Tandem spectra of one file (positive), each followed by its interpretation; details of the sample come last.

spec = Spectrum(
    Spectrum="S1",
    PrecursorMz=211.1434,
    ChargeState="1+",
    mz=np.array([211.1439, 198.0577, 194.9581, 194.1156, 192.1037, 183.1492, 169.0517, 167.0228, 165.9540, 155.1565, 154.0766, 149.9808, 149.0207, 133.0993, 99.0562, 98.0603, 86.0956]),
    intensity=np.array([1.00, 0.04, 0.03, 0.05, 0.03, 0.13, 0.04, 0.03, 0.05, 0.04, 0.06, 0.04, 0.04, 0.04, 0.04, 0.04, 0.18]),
    label=["C11H19N2O2+ (precursor)", "", "", "C11H16NO2+ loss of NH3", "", "C10H19N2O+ loss of CO", "", "", "", "", "", "", "", "C10H13+ loss of CH6N2O2", "C4H7N2O+", "C5H8NO+", "C5H12N+"]
)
Composition C11H19N2O2+; not identified further. Class: Carboxylic acids and derivatives. (p = 0.95). Retention time: 4.6 min.
Candidates for C11H18N2O2 [M+H]+, with the chance of each: Cyclo(proline-leucine), CC(C)CC1NC(=O)C2CCCN2C1=O: 0.22 | CCCCC1NC(=O)C2CCCN2C1=O: 0.04 | other: 0.74

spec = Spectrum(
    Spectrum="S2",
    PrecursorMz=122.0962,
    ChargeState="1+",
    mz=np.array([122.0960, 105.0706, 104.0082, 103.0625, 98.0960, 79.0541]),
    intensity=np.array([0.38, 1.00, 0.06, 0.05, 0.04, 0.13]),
    label=["C8H12N+ (precursor)", "C8H9+ loss of NH3", "", "", "", "C6H7+ loss of C2H5N"]
)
Composition C8H12N+; not identified further. (p = 1.00). Retention time: 4.7 min.

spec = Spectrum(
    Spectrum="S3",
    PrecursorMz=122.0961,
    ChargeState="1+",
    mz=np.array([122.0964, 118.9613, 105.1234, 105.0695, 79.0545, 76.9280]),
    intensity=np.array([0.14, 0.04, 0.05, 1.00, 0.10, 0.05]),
    label=["C8H12N+ (precursor)", "", "", "C8H9+ loss of NH3", "C6H7+ loss of C2H5N", ""]
)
Composition C8H12N+; not identified further. (p = 1.00). Retention time: 4.8 min.

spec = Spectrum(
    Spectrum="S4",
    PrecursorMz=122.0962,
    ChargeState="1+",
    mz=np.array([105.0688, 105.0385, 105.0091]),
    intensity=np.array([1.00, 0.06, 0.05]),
    label=["C8H9+ loss of NH3", "", ""]
)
Composition C8H12N+; not identified further. (p = 1.00). Retention time: 5.6 min.

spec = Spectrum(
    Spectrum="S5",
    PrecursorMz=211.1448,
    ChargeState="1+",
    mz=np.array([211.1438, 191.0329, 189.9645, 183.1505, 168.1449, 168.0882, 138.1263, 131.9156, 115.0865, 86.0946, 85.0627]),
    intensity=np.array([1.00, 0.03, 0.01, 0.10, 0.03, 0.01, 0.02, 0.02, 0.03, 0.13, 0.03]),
    label=["C11H19N2O2+ (precursor)", "", "", "C10H19N2O+ loss of CO", "", "", "C9H16N+ loss of C2H3NO2", "", "C5H11N2O+ loss of C6H8O", "C5H12N+", ""]
)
C11H19N2O2+; most likely C11H18N2O2 as [M+H]+. No structure assigned. Class: Carboxylic acids and derivatives. (p = 0.95). Retention time: 5.8 min.
Candidates for C11H18N2O2 [M+H]+, with the chance of each: Cyclo(proline-leucine), CC(C)CC1NC(=O)C2CCCN2C1=O: 0.34 | other: 0.66

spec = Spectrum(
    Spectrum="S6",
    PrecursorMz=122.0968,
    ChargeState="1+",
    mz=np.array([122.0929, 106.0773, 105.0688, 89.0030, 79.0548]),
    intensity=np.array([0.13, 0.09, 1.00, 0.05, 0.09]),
    label=["", "", "C8H9+ loss of NH3", "", "C6H7+ loss of C2H5N"]
)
Composition C8H12N+; not identified further. Class: Benzene and substituted derivatives. (p = 1.00). Retention time: 5.9 min.

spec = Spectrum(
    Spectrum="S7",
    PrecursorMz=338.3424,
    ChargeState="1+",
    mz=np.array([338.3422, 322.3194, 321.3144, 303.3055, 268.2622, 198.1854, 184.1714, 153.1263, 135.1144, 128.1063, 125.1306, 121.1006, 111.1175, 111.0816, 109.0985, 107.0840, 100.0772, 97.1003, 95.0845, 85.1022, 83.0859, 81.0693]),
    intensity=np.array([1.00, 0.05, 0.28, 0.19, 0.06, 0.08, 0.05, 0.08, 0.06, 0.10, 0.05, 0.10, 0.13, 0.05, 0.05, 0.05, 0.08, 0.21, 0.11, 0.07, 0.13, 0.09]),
    label=["C22H44NO+ (precursor)", "", "C22H41O+ loss of NH3", "C22H39+ loss of H2O + NH3", "C17H34NO+ loss of C5H10", "C12H24NO+", "", "C10H17O+", "", "C7H14NO+", "C9H17+", "C9H13+", "C8H15+", "C7H11O+", "", "C8H11+", "", "C7H13+", "C7H11+", "C6H13+", "C6H11+", "C6H9+"]
)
C22H44NO+; most likely C22H43NO as [M+H]+. No structure assigned. Class: Fatty Acyls. (p = 0.96). Retention time: 7.8 min.

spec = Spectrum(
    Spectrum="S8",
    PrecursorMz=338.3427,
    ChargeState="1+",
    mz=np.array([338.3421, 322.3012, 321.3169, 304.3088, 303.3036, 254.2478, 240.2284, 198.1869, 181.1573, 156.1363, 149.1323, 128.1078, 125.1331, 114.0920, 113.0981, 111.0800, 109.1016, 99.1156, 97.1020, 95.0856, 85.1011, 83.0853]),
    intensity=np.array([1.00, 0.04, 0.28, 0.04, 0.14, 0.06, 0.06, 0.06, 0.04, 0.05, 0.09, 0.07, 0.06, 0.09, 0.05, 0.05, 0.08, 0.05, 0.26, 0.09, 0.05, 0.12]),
    label=["C22H44NO+ (precursor)", "", "C22H41O+ loss of NH3", "", "C22H39+ loss of H2O + NH3", "C16H32NO+ loss of C6H12", "", "", "C12H21O+", "C9H18NO+", "C11H17+", "C7H14NO+", "C9H17+", "C6H12NO+", "", "C7H11O+", "C8H13+", "C7H15+", "C7H13+", "C7H11+", "C6H13+", "C6H11+"]
)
C22H44NO+; most likely C22H43NO as [M+H]+. No structure assigned. Class: Fatty Acyls. (p = 0.97). Retention time: 7.9 min.

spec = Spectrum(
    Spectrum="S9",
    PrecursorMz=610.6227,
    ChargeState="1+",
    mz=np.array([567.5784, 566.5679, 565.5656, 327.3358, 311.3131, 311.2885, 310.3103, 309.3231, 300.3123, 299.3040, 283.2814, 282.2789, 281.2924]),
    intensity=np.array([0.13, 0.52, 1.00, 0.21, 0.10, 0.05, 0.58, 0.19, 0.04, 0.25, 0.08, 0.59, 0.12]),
    label=["C36H75N2O2+ loss of C2H5N", "", "C36H73N2O2+ loss of C2H7N", "C20H43N2O+", "", "", "C20H40NO+", "C20H41N2+", "", "C18H39N2O+", "", "C18H36NO+", "C18H37N2+"]
)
Composition C38H80N3O2+; not identified further. Another ion of the same compound would help confirm this. (p = 0.90). Retention time: 9.6 min.

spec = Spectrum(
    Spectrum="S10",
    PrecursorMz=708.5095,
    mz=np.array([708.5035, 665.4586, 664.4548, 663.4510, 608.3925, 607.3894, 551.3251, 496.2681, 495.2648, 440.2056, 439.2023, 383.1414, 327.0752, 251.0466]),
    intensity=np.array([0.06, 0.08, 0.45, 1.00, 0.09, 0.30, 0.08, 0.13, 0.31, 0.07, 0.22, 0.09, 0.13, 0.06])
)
Not annotated. Retention time: 9.9 min.

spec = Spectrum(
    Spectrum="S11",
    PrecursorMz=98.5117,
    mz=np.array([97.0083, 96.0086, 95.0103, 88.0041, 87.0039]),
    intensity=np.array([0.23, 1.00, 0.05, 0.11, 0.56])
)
Unassigned. Retention time: 10.1 min.

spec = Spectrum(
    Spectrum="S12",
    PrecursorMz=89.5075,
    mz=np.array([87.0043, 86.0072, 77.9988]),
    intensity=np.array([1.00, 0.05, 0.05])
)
No confident match or formula. Retention time: 10.2 min.

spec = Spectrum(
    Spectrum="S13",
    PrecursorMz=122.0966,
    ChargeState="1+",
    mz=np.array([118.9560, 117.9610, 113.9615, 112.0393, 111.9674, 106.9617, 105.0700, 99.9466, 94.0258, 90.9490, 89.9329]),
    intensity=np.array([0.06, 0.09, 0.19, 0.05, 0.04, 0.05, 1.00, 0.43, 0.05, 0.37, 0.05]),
    label=["", "", "", "", "", "", "C8H9+ loss of NH3", "", "", "", ""]
)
Composition C8H12N+; not identified further. Class: Benzene and substituted derivatives. (p = 0.98). Retention time: 10.3 min.

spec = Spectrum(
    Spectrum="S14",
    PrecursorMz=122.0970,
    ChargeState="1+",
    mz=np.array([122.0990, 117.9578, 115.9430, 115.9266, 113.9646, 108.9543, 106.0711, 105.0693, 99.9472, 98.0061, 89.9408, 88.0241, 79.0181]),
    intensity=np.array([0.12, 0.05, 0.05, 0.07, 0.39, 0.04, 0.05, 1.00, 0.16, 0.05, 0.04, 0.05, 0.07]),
    label=["", "", "", "", "", "", "", "C8H9+ loss of NH3", "", "", "", "", ""]
)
Composition C8H12N+; not identified further. Class: Benzene and substituted derivatives. (p = 0.98). Retention time: 10.3 min.

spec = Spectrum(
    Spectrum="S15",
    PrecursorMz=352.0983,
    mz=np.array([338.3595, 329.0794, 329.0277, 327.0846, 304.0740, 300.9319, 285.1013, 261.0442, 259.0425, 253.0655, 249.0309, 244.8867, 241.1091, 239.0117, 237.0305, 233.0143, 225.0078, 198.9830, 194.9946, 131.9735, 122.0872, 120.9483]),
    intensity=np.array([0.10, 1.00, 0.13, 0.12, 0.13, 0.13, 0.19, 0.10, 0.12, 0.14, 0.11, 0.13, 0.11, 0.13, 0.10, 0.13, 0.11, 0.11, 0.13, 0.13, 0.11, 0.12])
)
No confident match or formula. Retention time: 10.4 min.

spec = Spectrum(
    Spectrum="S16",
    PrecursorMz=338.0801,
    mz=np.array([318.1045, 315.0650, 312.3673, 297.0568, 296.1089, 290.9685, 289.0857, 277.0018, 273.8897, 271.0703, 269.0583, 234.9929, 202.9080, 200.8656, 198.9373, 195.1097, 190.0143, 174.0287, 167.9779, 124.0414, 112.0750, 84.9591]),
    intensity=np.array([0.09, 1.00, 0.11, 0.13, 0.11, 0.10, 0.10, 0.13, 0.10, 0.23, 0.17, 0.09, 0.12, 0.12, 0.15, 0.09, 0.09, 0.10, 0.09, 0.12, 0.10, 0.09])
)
Unknown. Retention time: 10.5 min.

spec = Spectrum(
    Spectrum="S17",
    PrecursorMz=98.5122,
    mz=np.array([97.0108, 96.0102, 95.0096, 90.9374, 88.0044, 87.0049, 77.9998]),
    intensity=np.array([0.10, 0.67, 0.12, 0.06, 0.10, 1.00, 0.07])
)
No confident match or formula. Retention time: 10.6 min.

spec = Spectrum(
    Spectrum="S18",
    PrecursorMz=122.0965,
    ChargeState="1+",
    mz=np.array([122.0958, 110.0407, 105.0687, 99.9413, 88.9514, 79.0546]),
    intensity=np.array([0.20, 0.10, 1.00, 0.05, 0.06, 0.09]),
    label=["C8H12N+ (precursor)", "", "C8H9+ loss of NH3", "", "", "C6H7+ loss of C2H5N"]
)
Composition C8H12N+; not identified further. (p = 1.00). Retention time: 10.8 min.

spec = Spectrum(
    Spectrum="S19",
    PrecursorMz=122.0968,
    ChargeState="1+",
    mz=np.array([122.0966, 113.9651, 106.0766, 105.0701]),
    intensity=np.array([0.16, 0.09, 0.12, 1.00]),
    label=["C8H12N+ (precursor)", "", "", "C8H9+ loss of NH3"]
)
Composition C8H12N+; not identified further. Class: Benzene and substituted derivatives. (p = 1.00). Retention time: 10.9 min.

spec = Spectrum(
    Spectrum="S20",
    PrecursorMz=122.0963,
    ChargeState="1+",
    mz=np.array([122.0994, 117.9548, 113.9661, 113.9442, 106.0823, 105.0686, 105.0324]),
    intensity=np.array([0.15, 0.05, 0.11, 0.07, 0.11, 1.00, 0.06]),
    label=["", "", "", "", "", "C8H9+ loss of NH3", ""]
)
Composition C8H12N+; not identified further. (p = 0.99). Retention time: 10.9 min.

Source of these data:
Source given for the study: Escherichia coli
Instrument: maXis 4G
Extract: solid-phase extraction, methanol eluate
Material: culture supernatant
Medium: tryptic soy broth
Data set: AMG Bloom Attack
Repository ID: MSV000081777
